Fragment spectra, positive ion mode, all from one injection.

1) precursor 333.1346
* 179.084: 14 (C14H11+)
* 166.078: 21 (C13H10+•)
* 157.065: 28 (C11H9O+)
* 153.069: 15 (C12H9+)
* 144.057: 16 (C10H8O+•)
* 139.039: 14 (C7H7O3+)
* 130.077: 14 (C10H10+•)
* 129.070: 30 (C10H9+)
* 128.061: 21 (C10H8+•)
* 117.070: 24 (C9H9+)
* 105.069: 13 (C8H9+)
* 93.069: 17 (C7H9+)
* 91.054: 67 (C7H7+)
* 83.049: 100 (C5H7O+)
* 79.054: 29 (C6H7+)
* 77.039: 14 (C6H5+)
* 43.017: 16 (C2H3O+)
* 41.038: 16 (C3H5+)
Annotation: C18H21O6+; most likely C18H20O6 as [M+H]+. No structure assigned. Elutes at 315 s.

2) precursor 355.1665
* 355.166: 76 (C20H23N2O4+ precursor)
* 337.104: 23
* 271.144: 100 (C16H19N2O2+ (loss of C4H4O2))
* 254.119: 24
* 227.154: 4 (C15H19N2+)
* 210.127: 10 (C15H16N+)
* 196.112: 90 (C14H14N+)
* 88.038: 7 (C3H6NO2+)
Annotation: C20H23N2O4+; most likely C20H22N2O4 as [M+H]+. No structure assigned. Elutes at 315 s.

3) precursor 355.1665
* 271.144: 65 (C16H19N2O2+ (loss of C4H4O2))
* 254.117: 20 (C16H16NO2+)
* 227.155: 11 (C15H19N2+)
* 225.139: 9 (C15H17N2+)
* 210.128: 9 (C15H16N+)
* 208.113: 13 (C15H14N+)
* 198.128: 19 (C14H16N+)
* 197.119: 16 (C14H15N+•)
* 196.112: 100 (C14H14N+)
* 190.032: 5
* 58.064: 4 (C3H8N+)
Annotation: C20H23N2O4+; most likely C20H22N2O4 as [M+H]+. No structure assigned. Elutes at 316 s.

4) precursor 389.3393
* 294.279: 5 (C19H36NO+ (loss of C2H9NO3))
* 109.100: 6 (C8H13+)
* 95.086: 9 (C7H11+)
* 93.070: 4 (C7H9+)
* 88.039: 26 (C3H6NO2+)
* 87.055: 19 (C3H7N2O+)
* 85.029: 5 (C4H5O2+)
* 84.044: 7 (C4H6NO+)
* 83.085: 10 (C6H11+)
* 81.070: 15 (C6H9+)
* 70.029: 36 (C3H4NO+)
* 69.069: 9 (C5H9+)
* 67.054: 10 (C5H7+)
* 60.044: 100 (C2H6NO+)
* 57.069: 5 (C4H9+)
* 55.054: 10 (C4H7+)
* 44.049: 10 (C2H6N+)
* 43.017: 10 (C2H3O+)
Annotation: C21H45N2O4+; most likely C21H44N2O4 as [M+H]+. No structure assigned. Elutes at 317 s.

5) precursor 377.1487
* 377.147: 100 (C20H22N2NaO4+ precursor)
* 358.151: 4
* 357.715: 5
* 333.156: 5 (C19H22N2NaO2+ (loss of CO2))
* 294.212: 4
* 293.127: 82
* 293.096: 7
* 280.909: 6
* 276.099: 8
* 247.120: 14
* 246.126: 5
* 208.013: 4
* 105.070: 7 (C8H9+)
Annotation: C20H22N2NaO4+; most likely C20H22N2O4 as [M+Na]+. No structure assigned. This ion alone may not settle the call. Elutes at 317 s.

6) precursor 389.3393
* 389.336: 82 (C21H45N2O4+ precursor)
* 371.326: 45 (C21H43N2O3+ (loss of H2O))
* 354.298: 14 (C21H40NO3+ (loss of H2O + NH3))
* 336.289: 17 (C21H38NO2+ (loss of 2 H2O + NH3))
* 335.304: 9 (C21H39N2O+ (loss of 3 H2O))
* 319.260: 5 (C16H35N2O4+ (loss of C5H10))
* 318.280: 20 (C21H36NO+ (loss of H9NO3))
* 312.290: 12 (C19H38NO2+ (loss of C2H7NO2))
* 294.280: 33 (C19H36NO+ (loss of C2H9NO3))
* 276.270: 4
* 97.100: 8 (C7H13+)
* 88.039: 100 (C3H6NO2+)
* 87.055: 56 (C3H7N2O+)
* 81.070: 5 (C6H9+)
* 70.028: 17 (C3H4NO+)
* 60.044: 79 (C2H6NO+)
* 44.049: 7 (C2H6N+)
* 43.017: 6 (C2H3O+)
Annotation: C21H45N2O4+; most likely C21H44N2O4 as [M+H]+. No structure assigned. Elutes at 319 s.

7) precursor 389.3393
* 276.270: 5
* 95.084: 12 (C7H11+)
* 88.038: 25 (C3H6NO2+)
* 87.054: 10 (C3H7N2O+)
* 84.043: 5 (C4H6NO+)
* 70.028: 30 (C3H4NO+)
* 60.044: 100 (C2H6NO+)
* 57.069: 4 (C4H9+)
* 56.049: 4 (C3H6N+)
* 55.054: 7 (C4H7+)
* 44.049: 6 (C2H6N+)
* 43.017: 7 (C2H3O+)
Annotation: C21H45N2O4+; most likely C21H44N2O4 as [M+H]+. No structure assigned. Elutes at 319 s.

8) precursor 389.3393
* 294.281: 5
* 252.232: 5
* 118.064: 5 (C8H8N+)
* 96.080: 5 (C6H10N+)
* 93.070: 5 (C7H9+)
* 88.039: 13 (C3H6NO2+)
* 87.055: 29 (C3H7N2O+)
* 86.059: 7 (C4H8NO+)
* 84.044: 7 (C4H6NO+)
* 70.028: 20 (C3H4NO+)
* 69.070: 11 (C5H9+)
* 67.054: 18 (C5H7+)
* 60.044: 100 (C2H6NO+)
* 57.069: 6 (C4H9+)
* 55.053: 13 (C4H7+)
* 55.018: 5 (C3H3O+)
* 44.049: 14 (C2H6N+)
* 43.017: 6 (C2H3O+)
Annotation: C21H45N2O4+; most likely C21H44N2O4 as [M+H]+. No structure assigned. Elutes at 321 s.

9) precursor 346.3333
* 292.301: 7 (C20H38N+ (loss of 3 H2O))
* 95.085: 53 (C7H11+)
* 83.084: 12
* 81.070: 55 (C6H9+)
* 74.059: 10 (C3H8NO+)
* 70.064: 23 (C4H8N+)
* 69.069: 20 (C5H9+)
* 67.054: 41 (C5H7+)
* 59.049: 11 (C3H7O+)
* 58.065: 38 (C3H8N+)
* 57.069: 7 (C4H9+)
* 57.033: 16 (C3H5O+)
* 55.053: 74 (C4H7+)
* 45.033: 10 (C2H5O+)
* 44.049: 100 (C2H6N+)
* 43.053: 14 (C3H7+)
* 43.017: 6 (C2H3O+)
* 41.038: 7 (C3H5+)
Annotation: C20H44NO3+; most likely C20H43NO3 as [M+H]+. No structure assigned. Elutes at 321 s.

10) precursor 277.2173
* 181.921: 16
* 148.947: 6
* 121.100: 7 (C9H13+)
* 121.064: 22 (C8H9O+)
* 119.086: 20 (C9H11+)
* 119.049: 8 (C8H7O+)
* 107.085: 26 (C8H11+)
* 97.065: 9 (C6H9O+)
* 93.070: 56 (C7H9+)
* 91.054: 45 (C7H7+)
* 83.085: 10 (C6H11+)
* 81.070: 72 (C6H9+)
* 79.054: 100 (C6H7+)
* 77.039: 24 (C6H5+)
* 67.053: 19 (C5H7+)
* 55.934: 13
* 55.054: 64 (C4H7+)
* 41.037: 7
Annotation: Composition C18H29O2+; not identified further. Elutes at 321 s.

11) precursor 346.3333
* 292.301: 15 (C20H38N+ (loss of 3 H2O))
* 97.064: 10 (C6H9O+)
* 96.080: 9 (C6H10N+)
* 95.085: 48 (C7H11+)
* 84.081: 9 (C5H10N+)
* 81.070: 46 (C6H9+)
* 71.085: 11 (C5H11+)
* 70.064: 24 (C4H8N+)
* 69.069: 33 (C5H9+)
* 67.053: 79 (C5H7+)
* 59.048: 32 (C3H7O+)
* 58.065: 21 (C3H8N+)
* 57.069: 15 (C4H9+)
* 57.033: 17 (C3H5O+)
* 55.053: 98 (C4H7+)
* 44.049: 100 (C2H6N+)
* 43.053: 21 (C3H7+)
* 41.038: 15 (C3H5+)
Annotation: C20H44NO3+; most likely C20H43NO3 as [M+H]+. No structure assigned. Elutes at 323 s.

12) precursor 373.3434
* 373.343: 34 (C21H45N2O3+ precursor)
* 355.331: 44 (C21H43N2O2+ (loss of H2O))
* 338.304: 35 (C21H40NO2+ (loss of H2O + NH3))
* 337.320: 18 (C21H41N2O+ (loss of 2 H2O))
* 320.294: 56 (C21H38NO+ (loss of 2 H2O + NH3))
* 314.305: 9 (C19H40NO2+ (loss of C2H5NO))
* 296.295: 100 (C19H38NO+ (loss of C2H7NO2))
* 285.259: 8
* 278.285: 30 (C19H36N+ (loss of C2H9NO3))
* 261.258: 11 (C19H33+)
* 151.110: 8 (C10H15O+)
* 109.099: 15
* 95.084: 14 (C7H11+)
* 89.040: 9
* 88.039: 63 (C3H6NO2+)
* 83.084: 11
* 81.070: 10 (C6H9+)
* 70.029: 9 (C3H4NO+)
Annotation: C21H45N2O3+; most likely C21H44N2O3 as [M+H]+. No structure assigned. Likely class: Fatty Acyls. Elutes at 330 s.

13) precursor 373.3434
* 278.282: 24 (C19H36N+ (loss of C2H9NO3))
* 109.100: 17 (C8H13+)
* 107.084: 30 (C8H11+)
* 95.085: 49 (C7H11+)
* 93.069: 19 (C7H9+)
* 88.038: 55 (C3H6NO2+)
* 83.085: 16 (C6H11+)
* 81.070: 100 (C6H9+)
* 79.054: 17 (C6H7+)
* 71.085: 19 (C5H11+)
* 70.028: 57 (C3H4NO+)
* 69.069: 66 (C5H9+)
* 67.053: 62 (C5H7+)
* 57.069: 29 (C4H9+)
* 56.049: 40 (C3H6N+)
* 55.054: 53 (C4H7+)
* 43.053: 47 (C3H7+)
* 43.017: 25 (C2H3O+)
Annotation: C21H45N2O3+; most likely C21H44N2O3 as [M+H]+. No structure assigned. Likely class: Fatty Acyls. Elutes at 330 s.

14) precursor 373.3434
* 373.344: 11 (C21H45N2O3+ precursor)
* 355.332: 36 (C21H43N2O2+ (loss of H2O))
* 338.306: 44 (C21H40NO2+ (loss of H2O + NH3))
* 337.321: 16 (C21H41N2O+ (loss of 2 H2O))
* 337.291: 13
* 320.295: 15 (C21H38NO+ (loss of 2 H2O + NH3))
* 303.268: 12
* 296.295: 55 (C19H38NO+ (loss of C2H7NO2))
* 278.285: 12 (C19H36N+ (loss of C2H9NO3))
* 133.100: 9 (C10H13+)
* 123.114: 8
* 111.116: 8 (C8H15+)
* 100.075: 8 (C5H10NO+)
* 97.100: 9 (C7H13+)
* 89.042: 9
* 88.038: 100 (C3H6NO2+)
* 81.070: 14 (C6H9+)
* 60.044: 8 (C2H6NO+)
Annotation: C21H45N2O3+; most likely C21H44N2O3 as [M+H]+. No structure assigned. Likely class: Fatty Acyls. Elutes at 332 s.

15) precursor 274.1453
* 274.144: 23 (C16H20NO3+ precursor)
* 263.868: 5
* 257.135: 6
* 218.082: 96 (C12H12NO3+ (loss of C4H8))
* 206.081: 19 (C11H12NO3+ (loss of C5H8))
* 204.065: 4 (C11H10NO3+ (loss of C5H10))
* 199.132: 14
* 188.073: 7
* 160.076: 17 (C10H10NO+)
* 69.069: 100 (C5H9+)
* 41.038: 24 (C3H5+)
Annotation: C16H20NO3+; most likely C16H19NO3 as [M+H]+. No structure assigned. Likely class: Indoles and derivatives. Elutes at 345 s.
Candidates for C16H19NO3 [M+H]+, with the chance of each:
  CC(C)=CCc1ccc2c(CC(O)C(=O)O)c[nH]c2c1 (in silico) (0.11)
  other (0.89)

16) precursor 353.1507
* 265.133: 8 (C17H17N2O+ (loss of C3H4O3))
* 248.106: 8 (C17H14NO+)
* 224.108: 8 (C15H14NO+)
* 212.106: 19 (C14H14NO+)
* 198.091: 9 (C13H12NO+)
* 192.066: 7 (C10H10NO3+)
* 190.087: 12 (C11H12NO2+)
* 182.081: 20 (C9H12NO3+)
* 182.061: 7 (C12H8NO+)
* 172.074: 7 (C11H10NO+)
* 168.080: 10 (C12H10N+)
* 148.076: 27 (C9H10NO+)
* 146.060: 100 (C9H8NO+)
* 144.081: 9 (C10H10N+)
* 140.070: 14 (C7H10NO2+)
* 125.023: 8 (C6H5O3+)
* 98.059: 15 (C5H8NO+)
* 70.064: 7 (C4H8N+)
Annotation: C20H21N2O4+; most likely C20H20N2O4 as [M+H]+. No structure assigned. Elutes at 356 s.

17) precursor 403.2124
* 403.212: 88 (C23H31O6+ precursor)
* 301.142: 59 (C18H21O4+)
* 283.133: 68 (C18H19O3+)
* 273.146: 29 (C17H21O3+)
* 251.104: 30
* 223.109: 41
* 221.082: 30
* 213.124: 40
* 206.095: 35
* 177.090: 38 (C11H13O2+)
* 167.070: 61 (C9H11O3+)
* 147.079: 60 (C10H11O+)
* 139.038: 100 (C7H7O3+)
* 129.070: 48 (C10H9+)
* 85.063: 36 (C5H9O+)
* 83.049: 91 (C5H7O+)
* 57.033: 40 (C3H5O+)
* 43.017: 73 (C2H3O+)
Annotation: C23H31O6+; most likely C23H30O6 as [M+H]+. No structure assigned. Elutes at 373 s.
Candidates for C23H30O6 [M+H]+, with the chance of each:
  Citreoviridin, COc1cc(=O)oc(C=CC=CC=CC(C)=CC2(C)OC(C)C(C)(O)C2O)c1C (0.30)
  Citreoviridin 1b, COc1cc(C=CC=CC=CC(C)=CC2(C)OC(C)C(C)(O)C2O)oc(=O)c1C (0.09)
  CCC1OC(C)(C=CC=CC=CC=Cc2oc(=O)cc(OC)c2C)C(O)C1(C)O (in silico) (0.05)
  other (0.56)

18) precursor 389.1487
* 389.147: 83 (C21H22N2NaO4+ precursor)
* 371.134: 11 (C21H20N2NaO3+ (loss of H2O))
* 352.393: 5
* 347.132: 21
* 271.101: 11
* 226.126: 13
* 220.918: 6
* 208.073: 9 (C12H11NNaO+)
* 167.068: 7 (C7H12NaO3+)
* 158.097: 9 (C11H12N+)
* 149.097: 12
* 139.037: 12 (C5H8NaO3+)
* 102.090: 12
* 97.101: 34 (C7H13+)
* 84.079: 15 (C5H10N+)
* 70.028: 24 (C3H4NO+)
* 60.044: 100 (C2H6NO+)
* 56.049: 34 (C3H6N+)
Annotation: C21H22N2NaO4+; most likely C21H22N2O4 as [M+Na]+. No structure assigned. Likely class: Isoindoles and derivatives. This ion alone may not settle the call. Elutes at 375 s.

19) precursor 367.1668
* 367.165: 100 (C21H23N2O4+ precursor)
* 350.140: 3 (C21H20NO4+ (loss of NH3))
* 349.156: 54 (C21H21N2O3+ (loss of H2O))
* 339.171: 4 (C20H23N2O3+ (loss of CO))
* 331.139: 4
* 325.154: 22 (C19H21N2O3+ (loss of C2H2O))
* 321.159: 5 (C20H21N2O2+ (loss of CH2O2))
* 321.122: 4 (C19H17N2O3+ (loss of C2H6O))
* 307.144: 4 (C19H19N2O2+ (loss of C2H4O2))
* 298.096: 4
* 235.147: 3 (C18H19+)
* 226.123: 6 (C15H16NO+)
* 212.096: 6
* 190.086: 4 (C11H12NO2+)
* 182.083: 8 (C12H10N2+•)
* 179.066: 3
* 160.078: 7
* 125.058: 3 (C7H9O2+)
Annotation: C21H23N2O4+; most likely C21H22N2O4 as [M+H]+. No structure assigned. Likely class: Isoindoles and derivatives. Elutes at 376 s.
Candidates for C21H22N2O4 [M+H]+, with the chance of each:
  Speradine a, CC(=O)C1=C(O)C2C3C4C(=O)N(C)c5cccc(c54)CC3C(C)(C)N2C1=O (0.39)
  other (0.61)

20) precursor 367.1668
* 307.145: 9 (C19H19N2O2+ (loss of C2H4O2))
* 238.124: 6 (C16H16NO+)
* 226.122: 15 (C15H16NO+)
* 212.106: 11 (C14H14NO+)
* 197.085: 7
* 192.065: 8 (C10H10NO3+)
* 190.085: 6 (C11H12NO2+)
* 184.076: 23 (C12H10NO+)
* 162.091: 9 (C10H12NO+)
* 161.084: 7
* 160.076: 100 (C10H10NO+)
* 158.096: 12 (C11H12N+)
* 157.090: 6
* 148.075: 11 (C9H10NO+)
* 130.066: 7 (C9H8N+)
* 125.023: 7 (C6H5O3+)
* 58.065: 6 (C3H8N+)
* 43.017: 11 (C2H3O+)
Annotation: C21H23N2O4+; most likely C21H22N2O4 as [M+H]+. No structure assigned. Elutes at 382 s.
Candidates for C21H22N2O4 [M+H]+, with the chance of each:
  Speradine a, CC(=O)C1=C(O)C2C3C4C(=O)N(C)c5cccc(c54)CC3C(C)(C)N2C1=O (0.42)
  other (0.58)

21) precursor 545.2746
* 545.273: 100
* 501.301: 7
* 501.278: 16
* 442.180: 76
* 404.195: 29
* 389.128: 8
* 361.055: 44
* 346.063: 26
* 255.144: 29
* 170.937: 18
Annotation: No confident match or formula. Elutes at 384 s.

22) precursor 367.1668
* 367.165: 100 (C21H23N2O4+ precursor)
* 350.137: 7 (C21H20NO4+ (loss of NH3))
* 349.155: 24 (C21H21N2O3+ (loss of H2O))
* 339.130: 2
* 331.145: 2 (C21H19N2O2+ (loss of 2 H2O))
* 325.154: 6 (C19H21N2O3+ (loss of C2H2O))
* 307.144: 5 (C19H19N2O2+ (loss of C2H4O2))
* 283.141: 3 (C17H19N2O2+ (loss of C4H4O2))
* 266.118: 14 (C17H16NO2+)
* 226.123: 5 (C15H16NO+)
* 200.144: 2 (C14H18N+)
* 190.086: 2 (C11H12NO2+)
* 184.074: 2 (C12H10NO+)
* 182.081: 3 (C9H12NO3+)
* 169.100: 2 (C13H13+)
* 160.076: 6 (C10H10NO+)
* 109.063: 2
* 59.049: 2 (C3H7O+)
Annotation: C21H23N2O4+; most likely C21H22N2O4 as [M+H]+. No structure assigned. Likely class: Isoindoles and derivatives. Elutes at 384 s.
Candidates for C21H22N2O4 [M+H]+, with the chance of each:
  Speradine a, CC(=O)C1=C(O)C2C3C4C(=O)N(C)c5cccc(c54)CC3C(C)(C)N2C1=O (0.39)
  other (0.61)

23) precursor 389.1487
* 389.147: 100 (C21H22N2NaO4+ precursor)
* 371.139: 37
* 341.780: 9
* 305.124: 28 (C17H18N2NaO2+ (loss of C4H4O2))
* 286.086: 11 (C19H12NO2+)
* 229.073: 13 (C14H10N2Na+)
* 214.047: 13 (C10H9NNaO3+)
* 198.128: 11 (C14H16N+)
* 97.100: 67 (C7H13+)
* 95.087: 8
* 60.043: 43 (C2H6NO+)
* 44.048: 20 (C2H6N+)
Annotation: C21H22N2NaO4+; most likely C21H22N2O4 as [M+Na]+. No structure assigned. Likely class: Isoindoles and derivatives. This ion alone may not settle the call. Elutes at 393 s.

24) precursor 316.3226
* 316.321: 100 (C19H42NO2+ precursor)
* 106.086: 63
* 88.076: 11
* 85.101: 3 (C6H13+)
* 71.085: 7 (C5H11+)
* 57.069: 32 (C4H9+)
* 44.048: 3
* 43.053: 8 (C3H7+)
* 42.033: 5
* 41.038: 3 (C3H5+)
Annotation: Composition C19H42NO2+; not identified further. Elutes at 393 s.

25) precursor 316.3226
* 143.014: 6
* 106.086: 24 (C4H12NO2+)
* 88.075: 12 (C4H10NO+)
* 71.086: 7 (C5H11+)
* 70.064: 58 (C4H8N+)
* 62.060: 4 (C2H8NO+)
* 60.044: 6 (C2H6NO+)
* 57.069: 89 (C4H9+)
* 44.049: 12 (C2H6N+)
* 43.053: 100 (C3H7+)
* 42.032: 6 (C2H4N+)
* 41.038: 30 (C3H5+)
Annotation: C19H42NO2+; most likely C19H41NO2 as [M+H]+. No structure assigned. Likely class: Organonitrogen compounds. Elutes at 393 s.
Candidates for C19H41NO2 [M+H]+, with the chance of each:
  2-[2-hydroxyethyl(pentadecyl)amino]ethanol, CCCCCCCCCCCCCCCN(CCO)CCO (0.44)
  2-[2-hydroxyethyl(13-methyltetradecyl)amino]ethanol, CC(C)CCCCCCCCCCCCN(CCO)CCO (0.04)
  other (0.52)

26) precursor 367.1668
* 367.165: 100 (C21H23N2O4+ precursor)
* 350.139: 4 (C21H20NO4+ (loss of NH3))
* 349.155: 27 (C21H21N2O3+ (loss of H2O))
* 325.155: 7 (C19H21N2O3+ (loss of C2H2O))
* 321.160: 1 (C20H21N2O2+ (loss of CH2O2))
* 307.144: 5 (C19H19N2O2+ (loss of C2H4O2))
* 266.118: 8 (C17H16NO2+)
* 226.123: 6 (C15H16NO+)
* 214.122: 1 (C14H16NO+)
* 207.088: 2
* 190.086: 2 (C11H12NO2+)
* 184.075: 1 (C12H10NO+)
* 182.081: 11 (C9H12NO3+)
* 160.076: 7 (C10H10NO+)
Annotation: C21H23N2O4+; most likely C21H22N2O4 as [M+H]+. No structure assigned. Likely class: Isoindoles and derivatives. Elutes at 394 s.
Candidates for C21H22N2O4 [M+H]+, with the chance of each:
  Speradine a, CC(=O)C1=C(O)C2C3C4C(=O)N(C)c5cccc(c54)CC3C(C)(C)N2C1=O (0.40)
  other (0.60)

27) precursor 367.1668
* 307.145: 6 (C19H19N2O2+ (loss of C2H4O2))
* 279.151: 6
* 238.121: 5 (C16H16NO+)
* 226.123: 23 (C15H16NO+)
* 212.107: 5 (C14H14NO+)
* 210.092: 8 (C14H12NO+)
* 196.077: 5 (C13H10NO+)
* 192.066: 9 (C10H10NO3+)
* 190.086: 12 (C11H12NO2+)
* 184.076: 11 (C12H10NO+)
* 182.080: 10 (C9H12NO3+)
* 164.071: 6 (C9H10NO2+)
* 162.091: 8 (C10H12NO+)
* 160.076: 100 (C10H10NO+)
* 148.076: 20 (C9H10NO+)
* 140.070: 9 (C7H10NO2+)
* 125.023: 7 (C6H5O3+)
* 98.060: 8 (C5H8NO+)
Annotation: C21H23N2O4+; most likely C21H22N2O4 as [M+H]+. No structure assigned. Elutes at 394 s.
Candidates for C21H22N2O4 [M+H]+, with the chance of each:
  Speradine a, CC(=O)C1=C(O)C2C3C4C(=O)N(C)c5cccc(c54)CC3C(C)(C)N2C1=O (0.42)
  other (0.58)

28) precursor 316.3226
* 316.321: 100 (C19H42NO2+ precursor)
* 164.024: 3
* 106.085: 71
* 88.075: 8
* 85.100: 4 (C6H13+)
* 71.085: 8 (C5H11+)
* 70.065: 4
* 57.069: 14 (C4H9+)
* 44.049: 7
* 43.053: 5 (C3H7+)
Annotation: Composition C19H42NO2+; not identified further. Elutes at 395 s.

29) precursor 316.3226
* 106.085: 18 (C4H12NO2+)
* 88.076: 17 (C4H10NO+)
* 71.085: 24 (C5H11+)
* 70.065: 32 (C4H8N+)
* 68.049: 9 (C4H6N+)
* 62.059: 6 (C2H8NO+)
* 57.069: 100 (C4H9+)
* 44.049: 23 (C2H6N+)
* 43.053: 90 (C3H7+)
* 42.033: 8 (C2H4N+)
* 41.038: 8 (C3H5+)
Annotation: C19H42NO2+; most likely C19H41NO2 as [M+H]+. No structure assigned. Likely class: Organonitrogen compounds. Elutes at 395 s.
Candidates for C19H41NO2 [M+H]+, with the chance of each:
  2-[2-hydroxyethyl(pentadecyl)amino]ethanol, CCCCCCCCCCCCCCCN(CCO)CCO (0.44)
  2-[2-hydroxyethyl(13-methyltetradecyl)amino]ethanol, CC(C)CCCCCCCCCCCCN(CCO)CCO (0.04)
  other (0.52)

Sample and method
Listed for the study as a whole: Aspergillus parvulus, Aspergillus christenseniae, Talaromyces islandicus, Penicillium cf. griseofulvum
Mass spectrometer: 6545 Q-TOF LC/MS
Project: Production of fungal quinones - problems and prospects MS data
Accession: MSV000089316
